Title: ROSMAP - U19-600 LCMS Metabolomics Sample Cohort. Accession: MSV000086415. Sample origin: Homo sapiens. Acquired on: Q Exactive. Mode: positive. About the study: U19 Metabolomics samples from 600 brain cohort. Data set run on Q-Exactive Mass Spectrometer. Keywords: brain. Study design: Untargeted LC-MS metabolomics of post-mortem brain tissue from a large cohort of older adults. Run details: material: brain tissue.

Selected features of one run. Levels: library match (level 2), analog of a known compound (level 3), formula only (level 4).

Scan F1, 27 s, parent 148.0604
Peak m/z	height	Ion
56.0503	2	C3H6N+ loss of C2H4O4
84.0449	100	C4H6NO+ loss of CH2O2 + H2O
85.0290	2	C4H5O2+ loss of CH5NO2
85.0483	4
87.0446	2
89.9404	1
102.0553	31	C4H8NO2+ loss of CH2O2
103.0586	2
107.9508	2
130.0500	27	C5H8NO3+ loss of H2O
130.9665	4
131.0533	2
148.0604	6	C5H10NO4+ precursor
Annotation: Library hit: glutamic acid; C5H9NO4; [M+H]+; NC(CCC(=O)O)C(=O)O. (Carboxylic acids and derivatives)

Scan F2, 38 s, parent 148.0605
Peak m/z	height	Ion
56.0503	2	C3H6N+ loss of C2H4O4
71.9300	1
84.0450	100	C4H6NO+ loss of CH2O2 + H2O
85.0289	2	C4H5O2+ loss of CH5NO2
85.0483	5
88.9531	1
89.9404	5
97.0080	2
102.0554	27	C4H8NO2+ loss of CH2O2
105.0338	2
107.9508	7
122.0194	1
125.9613	4
130.0079	3
130.0500	26	C5H8NO3+ loss of H2O
130.9665	12
131.0534	2
148.0605	6	C5H10NO4+ precursor
Annotation: [M+H]+ of glutamic acid (C5H9NO4); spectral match. NC(CCC(=O)O)C(=O)O. Class: Organic acids and derivatives / Carboxylic acids and derivatives.

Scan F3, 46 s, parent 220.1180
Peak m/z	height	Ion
62.9825	6
79.0548	7	C6H7+
85.0290	12	C4H5O2+
90.9772	15
95.0861	6	C7H11+
101.0238	14	C4H5O3+
121.0650	22	C8H9O+ loss of CH9NO4
122.0683	5
123.0807	8	C8H11O+ loss of CH7NO4
125.0599	16	C7H9O2+ loss of C2H9NO3
139.0754	15	C8H11O2+ loss of CH7NO3
143.0704	24	C7H11O3+ loss of C2H7NO2
149.0599	25	C9H9O2+ loss of H9NO3
167.0703	55	C9H11O3+ loss of 2 H2O + NH3
178.1227	6
185.0809	100	C9H13O4+ loss of H2O + NH3
186.0844	12
203.0911	16	C9H15O5+ loss of NH3
Annotation: C9H18NO5+; most likely C9H14O5 as [M+NH4]+. No structure assigned.
Candidates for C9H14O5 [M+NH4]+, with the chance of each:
- 3-hydroxy-4-(6-oxooxan-2-yl)butanoic acid, O=C(O)CC(O)CC1CCCC(=O)O1 0.04
- 4-oxononanedioic acid, O=C(O)CCCCC(=O)CCC(=O)O 0.04
- O=C(O)CCC1CCC(CC(=O)O)O1 (in silico) 0.03
- something else 0.89

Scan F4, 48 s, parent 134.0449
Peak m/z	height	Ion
55.9352	10
59.0499	11	C3H7O+ loss of CHNO3
65.9940	3
69.0689	3
72.0816	4
72.9379	4
73.0655	11
74.0243	100	C2H4NO2+ loss of C2H4O2
78.9976	4
88.0399	65	C3H6NO2+ loss of CH2O2
90.9482	5
91.8889	4
92.9500	3
97.0081	8
106.9923	13
116.0345	6	C4H6NO3+ loss of H2O
125.0029	13
134.0449	5	C4H8NO4+ precursor
Annotation: [M+H]+ of C4H7NO4: Aspartic acid, NC(CC(=O)O)C(=O)O. Class: Carboxylic acids and derivatives.
Candidates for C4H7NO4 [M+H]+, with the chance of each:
- Aspartic acid, NC(CC(=O)O)C(=O)O 0.95
- something else 0.05

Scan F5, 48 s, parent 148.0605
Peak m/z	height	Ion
71.9300	2
84.0450	100	C4H6NO+ loss of CH2O2 + H2O
85.0483	5
88.9532	2
89.9404	11
97.0081	5
102.0554	30	C4H8NO2+ loss of CH2O2
105.0339	3
105.9633	2
107.9508	13
120.0240	2
122.0195	3
125.9612	11
130.0079	4
130.0500	25	C5H8NO3+ loss of H2O
130.9665	24
131.0534	2
148.0605	5	C5H10NO4+ precursor
Annotation: [M+H]+ of C5H9NO4: glutamic acid, NC(CCC(=O)O)C(=O)O. Class: Carboxylic acids and derivatives.
Candidates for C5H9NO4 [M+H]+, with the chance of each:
- glutamic acid, NC(CCC(=O)O)C(=O)O 0.94
- something else 0.06

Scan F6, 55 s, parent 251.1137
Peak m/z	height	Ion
62.0753	5
63.9292	5
68.9965	5	C3HO2+
97.0653	34	C6H9O+
137.0459	74	C5H5N4O+
211.9173	6
233.1035	18	C11H13N4O2+ loss of H2O
251.1139	100	C11H15N4O3+ precursor
Annotation: C11H15N4O3+; most likely C11H14N4O3 as [M+H]+. No structure assigned.
Candidates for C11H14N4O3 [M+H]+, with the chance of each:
- O=C(O)CCCCCn1cnc2c(=O)[nH]cnc21 (in silico) 0.15
- Aristeromycin M, CC1CC(n2cnc3c(=O)[nH]cnc32)C(O)C1O 0.10
- something else 0.75

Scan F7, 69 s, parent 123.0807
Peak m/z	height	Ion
55.9352	12
56.9656	22
67.0549	21	C5H7+ loss of C3H4O
68.0502	9
70.0133	14
79.0185	82	C5H3O+ loss of C3H8
79.0549	20	C6H7+ loss of C2H4O
81.0704	19	C6H9+ loss of C2H2O
82.0143	8
84.0449	9
88.0213	7
88.0236	39
95.0496	13	C6H7O+ loss of C2H4
95.0860	29	C7H11+ loss of CO
96.0449	7
100.0247	39
106.0083	6
123.0806	100	C8H11O+ precursor
Annotation: C8H11O+; most likely C8H10O as [M+H]+. No structure assigned.

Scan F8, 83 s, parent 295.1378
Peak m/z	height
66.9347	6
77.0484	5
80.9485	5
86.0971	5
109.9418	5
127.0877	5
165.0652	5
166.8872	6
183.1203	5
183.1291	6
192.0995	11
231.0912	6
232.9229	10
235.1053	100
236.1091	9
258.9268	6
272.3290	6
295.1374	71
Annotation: Unassigned.
